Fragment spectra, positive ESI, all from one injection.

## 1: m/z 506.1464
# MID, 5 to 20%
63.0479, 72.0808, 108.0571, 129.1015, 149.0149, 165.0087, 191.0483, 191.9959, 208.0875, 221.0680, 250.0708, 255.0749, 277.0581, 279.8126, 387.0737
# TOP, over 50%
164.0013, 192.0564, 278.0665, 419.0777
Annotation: No confident match or formula. Retention time: 66 s.

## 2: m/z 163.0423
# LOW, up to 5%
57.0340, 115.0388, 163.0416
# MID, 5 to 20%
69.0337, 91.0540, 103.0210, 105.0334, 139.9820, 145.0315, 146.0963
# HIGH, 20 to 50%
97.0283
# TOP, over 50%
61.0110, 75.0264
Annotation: Ion formula C6H11O3S+; adduct and structure open. Retention time: 67 s.
Annotated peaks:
163.0416 = C6H11O3S+ precursor
145.0315 = C6H9O2S+ loss of H2O
103.0210 = C4H7OS+ loss of C2H4O2
97.0283 = C5H5O2+ loss of CH6OS
75.0264 = C3H7S+ loss of C3H4O3
69.0337 = C4H5O+ loss of C2H6O2S
61.0110 = C2H5S+

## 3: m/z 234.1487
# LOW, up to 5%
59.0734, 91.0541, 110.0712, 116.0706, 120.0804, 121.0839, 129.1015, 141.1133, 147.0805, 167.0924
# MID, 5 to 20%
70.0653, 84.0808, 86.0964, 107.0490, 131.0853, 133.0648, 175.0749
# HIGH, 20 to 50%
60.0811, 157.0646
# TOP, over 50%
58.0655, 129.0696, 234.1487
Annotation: Ion formula C14H20NO2+; adduct and structure open. Retention time: 68 s.
Annotated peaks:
234.1487 = C14H20NO2+ precursor
175.0749 = C11H11O2+ loss of C3H9N
157.0646 = C11H9O+ loss of C3H11NO
147.0805 = C10H11O+ loss of C4H9NO
133.0648 = C9H9O+
131.0853 = C10H11+
129.0696 = C10H9+
120.0804 = C8H10N+
116.0706 = C5H10NO2+
107.0490 = C7H7O+
91.0541 = C7H7+
86.0964 = C5H12N+
84.0808 = C5H10N+
70.0653 = C4H8N+
60.0811 = C3H10N+
58.0655 = C3H8N+

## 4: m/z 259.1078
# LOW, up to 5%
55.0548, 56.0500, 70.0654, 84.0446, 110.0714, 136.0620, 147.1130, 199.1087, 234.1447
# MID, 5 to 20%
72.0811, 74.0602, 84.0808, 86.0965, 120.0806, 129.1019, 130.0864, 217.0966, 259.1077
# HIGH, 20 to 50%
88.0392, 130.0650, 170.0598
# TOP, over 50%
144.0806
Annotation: Ion formula C14H15N2O3+; adduct and structure open. Retention time: 68 s.
Annotated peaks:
259.1077 = C14H15N2O3+ precursor
217.0966 = C12H13N2O2+ loss of C2H2O
170.0598 = C11H8NO+ loss of C3H7NO2
144.0806 = C10H10N+
130.0650 = C9H8N+
120.0806 = C8H10N+
88.0392 = C3H6NO2+
84.0808 = C5H10N+
74.0602 = C3H8NO+
72.0811 = C4H10N+
70.0654 = C4H8N+

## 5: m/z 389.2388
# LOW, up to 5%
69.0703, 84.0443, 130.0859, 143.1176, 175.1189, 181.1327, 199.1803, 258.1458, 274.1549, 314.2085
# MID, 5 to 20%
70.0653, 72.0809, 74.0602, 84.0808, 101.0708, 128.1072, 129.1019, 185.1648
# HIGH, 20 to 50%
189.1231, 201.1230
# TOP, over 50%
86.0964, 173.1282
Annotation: Likely formula C17H32N4O6 ([M+H]+, ion C17H33N4O6+). Retention time: 69 s.
Annotated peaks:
201.1230 = C9H17N2O3+
189.1231 = C8H17N2O3+
185.1648 = C10H21N2O+
181.1327 = C10H17N2O+
173.1282 = C8H17N2O2+
129.1019 = C6H13N2O+
128.1072 = C7H14NO+
101.0708 = C4H9N2O+
86.0964 = C5H12N+
84.0808 = C5H10N+
74.0602 = C3H8NO+
72.0809 = C4H10N+
70.0653 = C4H8N+

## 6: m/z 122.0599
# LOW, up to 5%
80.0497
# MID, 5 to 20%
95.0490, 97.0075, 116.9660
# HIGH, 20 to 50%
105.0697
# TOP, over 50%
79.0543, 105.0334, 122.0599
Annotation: Ion formula C7H8NO+; adduct and structure open. Retention time: 70 s.
Annotated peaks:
122.0599 = C7H8NO+ precursor
105.0334 = C7H5O+ loss of NH3
95.0490 = C6H7O+ loss of HCN
80.0497 = C5H6N+ loss of C2H2O
79.0543 = C6H7+ loss of HNCO

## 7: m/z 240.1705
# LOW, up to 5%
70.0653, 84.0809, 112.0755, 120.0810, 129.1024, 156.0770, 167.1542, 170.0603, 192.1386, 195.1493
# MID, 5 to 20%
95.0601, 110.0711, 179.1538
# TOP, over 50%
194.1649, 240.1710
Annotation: Likely formula C12H21N3O2 ([M+H]+, ion C12H22N3O2+). Retention time: 73 s.
Candidates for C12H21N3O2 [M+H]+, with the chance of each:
2-(hexylamino)-3-(1H-imidazol-5-yl)propanoic acid, CCCCCCNC(Cc1cnc[nH]1)C(=O)O, p=7%
2-amino-3-(1-hexylimidazol-4-yl)propanoic acid, CCCCCCn1cnc(CC(N)C(=O)O)c1, p=5%
2-amino-3-(1H-imidazol-5-yl)nonanoic acid, CCCCCCC(c1cnc[nH]1)C(N)C(=O)O, p=4%
none of these, p=84%
Annotated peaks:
240.1710 = C12H22N3O2+ precursor
194.1649 = C11H20N3+ loss of CH2O2
179.1538 = C11H19N2+ loss of CH3NO2
110.0711 = C5H8N3+
95.0601 = C5H7N2+

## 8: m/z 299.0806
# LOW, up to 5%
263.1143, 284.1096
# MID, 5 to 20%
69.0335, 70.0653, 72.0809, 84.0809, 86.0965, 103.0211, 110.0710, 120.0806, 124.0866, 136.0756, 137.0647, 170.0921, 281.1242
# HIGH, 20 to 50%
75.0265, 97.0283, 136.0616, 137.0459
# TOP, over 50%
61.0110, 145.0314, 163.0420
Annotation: Level 3: C11H14N4O4S | [M+H]+ | 5'-Methylthioinosine or isomer | CSCC1OC(n2cnc3c(=O)nc[nH]c32)C(O)C1O. Retention time: 75 s.
Annotated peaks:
163.0420 = C6H11O3S+
145.0314 = C6H9O2S+
137.0459 = C5H5N4O+
103.0211 = C4H7OS+
97.0283 = C5H5O2+
75.0265 = C3H7S+
69.0335 = C4H5O+
61.0110 = C2H5S+

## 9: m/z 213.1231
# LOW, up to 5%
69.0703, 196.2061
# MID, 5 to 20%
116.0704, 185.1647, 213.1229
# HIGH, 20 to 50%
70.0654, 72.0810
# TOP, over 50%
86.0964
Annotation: Likely formula C10H16N2O3 ([M+H]+, ion C10H17N2O3+). Retention time: 79 s.
Candidates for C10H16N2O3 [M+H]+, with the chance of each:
Pro-Pro, O=C(O)C1CCCN1C(=O)C1CCCN1, p=32%
none of these, p=68%
Annotated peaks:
213.1229 = C10H17N2O3+ precursor
116.0704 = C5H10NO2+ loss of C5H7NO
86.0964 = C5H12N+
72.0810 = C4H10N+
70.0654 = C4H8N+

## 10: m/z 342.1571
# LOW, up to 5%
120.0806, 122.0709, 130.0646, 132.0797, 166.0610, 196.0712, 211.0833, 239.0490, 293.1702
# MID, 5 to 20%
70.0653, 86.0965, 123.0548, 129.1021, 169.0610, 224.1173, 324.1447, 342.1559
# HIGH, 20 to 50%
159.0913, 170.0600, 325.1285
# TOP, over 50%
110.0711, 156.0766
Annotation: Ion formula C17H20N5O3+; adduct and structure open. Likely class: Carboxylic acids and derivatives. Retention time: 80 s.
Annotated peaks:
342.1559 = C17H20N5O3+ precursor
325.1285 = C17H17N4O3+ loss of NH3
324.1447 = C17H18N5O2+ loss of H2O
224.1173 = C14H14N3+
170.0600 = C11H8NO+
169.0610 = C7H9N2O3+
159.0913 = C10H11N2+
156.0766 = C6H10N3O2+
132.0797 = C9H10N+
129.1021 = C6H13N2O+
123.0548 = C6H7N2O+
110.0711 = C5H8N3+
86.0965 = C5H12N+
70.0653 = C4H8N+

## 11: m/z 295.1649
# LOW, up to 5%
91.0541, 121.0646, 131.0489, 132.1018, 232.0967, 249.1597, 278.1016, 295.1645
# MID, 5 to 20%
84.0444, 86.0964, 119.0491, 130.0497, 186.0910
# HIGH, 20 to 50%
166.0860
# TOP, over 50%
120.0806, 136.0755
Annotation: Formula C15H22N2O4, ion [M+H]+. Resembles H-Tyr-Leu-OH (CC(C)CC(NC(=O)C(N)Cc1ccc(O)cc1)C(=O)O) but not peak for peak; possibly an isomer. Retention time: 83 s.
Annotated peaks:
295.1645 = C15H23N2O4+ precursor
249.1597 = C14H21N2O2+ loss of CH2O2
166.0860 = C9H12NO2+
136.0755 = C8H10NO+
132.1018 = C6H14NO2+
121.0646 = C8H9O+
120.0806 = C8H10N+
119.0491 = C8H7O+
91.0541 = C7H7+
86.0964 = C5H12N+
84.0444 = C4H6NO+

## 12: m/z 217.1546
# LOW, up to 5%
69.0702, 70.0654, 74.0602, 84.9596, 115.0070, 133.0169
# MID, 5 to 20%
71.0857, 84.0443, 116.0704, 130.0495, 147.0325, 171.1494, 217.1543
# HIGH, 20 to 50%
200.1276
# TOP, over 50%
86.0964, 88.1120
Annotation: Likely formula C10H20N2O3 ([M+H]+, ion C10H21N2O3+). Retention time: 85 s.
Candidates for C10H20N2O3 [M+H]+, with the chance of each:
2-amino-5-oxo-5-(pentylamino)pentanoic acid, CCCCCNC(=O)CCC(N)C(=O)O, p=16%
2-amino-5-(2-methylbutylamino)-5-oxopentanoic acid, CCC(C)CNC(=O)CCC(N)C(=O)O (in silico), p=7%
CC(C)CCNC(=O)CCC(N)C(=O)O (in silico), p=7%
none of these, p=70%
Annotated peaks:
217.1543 = C10H21N2O3+ precursor
200.1276 = C10H18NO3+ loss of NH3
171.1494 = C9H19N2O+ loss of CH2O2
130.0495 = C5H8NO3+ loss of C5H13N
116.0704 = C5H10NO2+
88.1120 = C5H14N+
86.0964 = C5H12N+
84.0443 = C4H6NO+
71.0857 = C5H11+
70.0654 = C4H8N+
69.0702 = C5H9+

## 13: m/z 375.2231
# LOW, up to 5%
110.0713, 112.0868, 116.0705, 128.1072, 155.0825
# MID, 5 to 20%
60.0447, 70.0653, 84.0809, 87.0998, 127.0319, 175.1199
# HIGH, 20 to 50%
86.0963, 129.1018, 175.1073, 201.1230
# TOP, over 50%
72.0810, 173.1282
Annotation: Likely formula C16H30N4O6 ([M+H]+, ion C16H31N4O6+). Likely class: Polypeptides. Retention time: 85 s.
Annotated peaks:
201.1230 = C9H17N2O3+
175.1073 = C7H15N2O3+
173.1282 = C8H17N2O2+
129.1018 = C6H13N2O+
128.1072 = C7H14NO+
112.0868 = C5H10N3+
86.0963 = C5H12N+
84.0809 = C5H10N+
72.0810 = C4H10N+
70.0653 = C4H8N+
60.0447 = C2H6NO+

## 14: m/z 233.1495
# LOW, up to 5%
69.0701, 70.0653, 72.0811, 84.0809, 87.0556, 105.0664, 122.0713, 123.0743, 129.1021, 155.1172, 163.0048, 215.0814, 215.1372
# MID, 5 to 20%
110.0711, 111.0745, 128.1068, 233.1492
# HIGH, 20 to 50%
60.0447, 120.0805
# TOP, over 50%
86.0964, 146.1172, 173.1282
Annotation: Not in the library, but it fragments like Ser-Ile (CCC(C)C(NC(=O)C(N)CO)C(=O)O) offset by +14.0157 = +CH2. 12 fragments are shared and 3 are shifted. That gives C10H20N2O4 ([M+H]+). The formula is firmer than the structure. Retention time: 90 s.
Annotated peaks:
233.1492 = C10H21N2O4+ precursor
173.1282 = C8H17N2O2+ loss of C2H4O2
155.1172 = C8H15N2O+ loss of C2H6O3
146.1172 = C7H16NO2+ loss of C3H5NO2
128.1068 = C7H14NO+
105.0664 = C3H9N2O2+
87.0556 = C3H7N2O+
86.0964 = C5H12N+
84.0809 = C5H10N+
72.0811 = C4H10N+
70.0653 = C4H8N+
69.0701 = C5H9+
60.0447 = C2H6NO+

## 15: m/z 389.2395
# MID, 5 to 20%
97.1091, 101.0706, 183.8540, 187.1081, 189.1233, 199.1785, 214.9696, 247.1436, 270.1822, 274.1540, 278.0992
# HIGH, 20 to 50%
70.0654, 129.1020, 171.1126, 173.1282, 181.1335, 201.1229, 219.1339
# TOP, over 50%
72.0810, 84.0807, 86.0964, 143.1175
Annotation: Likely formula C17H32N4O6 ([M+H]+, ion C17H33N4O6+). Retention time: 91 s.
Candidates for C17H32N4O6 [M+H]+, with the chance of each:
CCC(C)C(NC(=O)CN)C(=O)NC(C(=O)NC(C(=O)O)C(C)O)C(C)C (in silico), p=13%
none of these, p=87%
Annotated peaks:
274.1540 = C15H20N3O2+
247.1436 = C14H19N2O2+
219.1339 = C9H19N2O4+
201.1229 = C9H17N2O3+
189.1233 = C8H17N2O3+
187.1081 = C8H15N2O3+
181.1335 = C10H17N2O+
173.1282 = C8H17N2O2+
171.1126 = C8H15N2O2+
143.1175 = C7H15N2O+
129.1020 = C6H13N2O+
101.0706 = C4H9N2O+
86.0964 = C5H12N+
84.0807 = C5H10N+
72.0810 = C4H10N+
70.0654 = C4H8N+

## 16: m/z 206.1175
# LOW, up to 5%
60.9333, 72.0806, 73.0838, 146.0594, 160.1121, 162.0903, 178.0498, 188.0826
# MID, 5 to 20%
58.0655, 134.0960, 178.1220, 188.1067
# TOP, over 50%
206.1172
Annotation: Likely formula C12H15NO2 ([M+H]+, ion C12H16NO2+). Retention time: 93 s.
Candidates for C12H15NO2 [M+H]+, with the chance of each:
2-oxo-N-(4-propylphenyl)propanamide, CCCc1ccc(NC(=O)C(C)=O)cc1, p=20%
none of these, p=80%
Annotated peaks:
206.1172 = C12H16NO2+ precursor
188.1067 = C12H14NO+ loss of H2O
188.0826 = C12H12O2+•
178.1220 = C11H16NO+ loss of CO
162.0903 = C10H12NO+ loss of C2H4O
160.1121 = C11H14N+ loss of CH2O2
146.0594 = C9H8NO+ loss of C3H8O
134.0960 = C9H12N+ loss of C3H4O2
72.0806 = C4H10N+
58.0655 = C3H8N+

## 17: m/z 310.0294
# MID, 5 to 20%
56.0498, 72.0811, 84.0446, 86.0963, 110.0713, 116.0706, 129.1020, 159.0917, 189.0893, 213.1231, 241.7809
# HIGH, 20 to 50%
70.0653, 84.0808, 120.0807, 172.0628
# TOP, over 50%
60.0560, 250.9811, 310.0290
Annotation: Likely formula C11H12BrN5O ([M+H]+, ion C11H13BrN5O+). Retention time: 96 s.
Candidates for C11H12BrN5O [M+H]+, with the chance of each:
Monobromoisophakellin, NC1=NC23CCCN2C(=O)c2[nH]cc(Br)c2C3N1, p=9%
monobromophakellin, NC1=NC23CCCN2C(=O)c2cc(Br)cn2C3N1, p=5%
NC1=NC2n3c(Br)ccc3C(=O)N3CCCC23N1, p=5%
none of these, p=81%
Annotated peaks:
310.0290 = C11H13BrN5O+ precursor
250.9811 = C10H8BrN2O+ loss of CH5N3
172.0628 = C10H8N2O+•
159.0917 = C10H11N2+
120.0807 = C8H10N+
110.0713 = C5H8N3+
84.0808 = C5H10N+
84.0446 = C4H6NO+
72.0811 = C4H10N+
70.0653 = C4H8N+
56.0498 = C3H6N+

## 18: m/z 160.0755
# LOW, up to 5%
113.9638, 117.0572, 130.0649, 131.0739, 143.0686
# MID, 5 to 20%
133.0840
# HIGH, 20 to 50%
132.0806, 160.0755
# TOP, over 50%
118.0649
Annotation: Likely formula C10H9NO ([M+H]+, ion C10H10NO+). Likely class: Indoles and derivatives. Retention time: 98 s.
Candidates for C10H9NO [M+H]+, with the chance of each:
Indole-3-acetaldehyde, O=CCc1c[nH]c2ccccc12, p=29%
none of these, p=71%
Annotated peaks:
160.0755 = C10H10NO+ precursor
132.0806 = C9H10N+ loss of CO
130.0649 = C9H8N+ loss of CH2O
118.0649 = C8H8N+ loss of C2H2O

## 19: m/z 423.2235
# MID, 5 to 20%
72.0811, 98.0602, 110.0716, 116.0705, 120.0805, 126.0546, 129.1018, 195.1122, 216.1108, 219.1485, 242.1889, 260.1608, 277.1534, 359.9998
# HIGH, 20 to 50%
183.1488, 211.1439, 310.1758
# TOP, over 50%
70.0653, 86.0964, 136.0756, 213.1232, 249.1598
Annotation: Likely formula C20H30N4O6 ([M+H]+, ion C20H31N4O6+). Retention time: 100 s.
Candidates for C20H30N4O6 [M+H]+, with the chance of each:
CC(=O)NC(C)C(=O)N1CCCC1C(=O)N1CCCC1C(=O)N1CCCC1C(=O)O (in silico), p=12%
none of these, p=88%
Annotated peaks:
310.1758 = C15H24N3O4+
277.1534 = C15H21N2O3+
260.1608 = C11H22N3O4+
249.1598 = C14H21N2O2+
219.1485 = C13H19N2O+
213.1232 = C10H17N2O3+
211.1439 = C11H19N2O2+
195.1122 = C10H15N2O2+
183.1488 = C10H19N2O+
136.0756 = C8H10NO+
129.1018 = C6H13N2O+
126.0546 = C6H8NO2+
120.0805 = C8H10N+
116.0705 = C5H10NO2+
110.0716 = C5H8N3+
98.0602 = C5H8NO+
86.0964 = C5H12N+
72.0811 = C4H10N+
70.0653 = C4H8N+

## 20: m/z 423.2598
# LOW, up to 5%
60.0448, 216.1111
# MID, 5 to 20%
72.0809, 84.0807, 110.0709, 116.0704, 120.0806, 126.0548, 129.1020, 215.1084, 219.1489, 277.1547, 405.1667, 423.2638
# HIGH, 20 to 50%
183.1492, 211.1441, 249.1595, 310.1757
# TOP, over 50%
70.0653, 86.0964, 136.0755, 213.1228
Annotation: Likely formula C21H34N4O5 ([M+H]+, ion C21H35N4O5+). Likely class: Polypeptides. Retention time: 101 s.
Candidates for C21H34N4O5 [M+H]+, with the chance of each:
CC(C)CC(N)C(=O)N1CCCC1C(=O)N1CCCC1C(=O)N1CCCC1C(=O)O (in silico), p=12%
CCC(C)C(N)C(=O)N1CCCC1C(=O)N1CCCC1C(=O)N1CCCC1C(=O)O (in silico), p=9%
none of these, p=79%
Annotated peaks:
423.2638 = C21H35N4O5+ precursor
310.1757 = C15H24N3O4+
277.1547 = C15H21N2O3+
249.1595 = C14H21N2O2+
219.1489 = C13H19N2O+
213.1228 = C10H17N2O3+
211.1441 = C11H19N2O2+
183.1492 = C10H19N2O+
136.0755 = C8H10NO+
129.1020 = C6H13N2O+
126.0548 = C6H8NO2+
120.0806 = C8H10N+
116.0704 = C5H10NO2+
110.0709 = C5H8N3+
86.0964 = C5H12N+
84.0807 = C5H10N+
72.0809 = C4H10N+
70.0653 = C4H8N+
60.0448 = C2H6NO+

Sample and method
Source given for the study: environmental samples
Instrument: Q Exactive
Study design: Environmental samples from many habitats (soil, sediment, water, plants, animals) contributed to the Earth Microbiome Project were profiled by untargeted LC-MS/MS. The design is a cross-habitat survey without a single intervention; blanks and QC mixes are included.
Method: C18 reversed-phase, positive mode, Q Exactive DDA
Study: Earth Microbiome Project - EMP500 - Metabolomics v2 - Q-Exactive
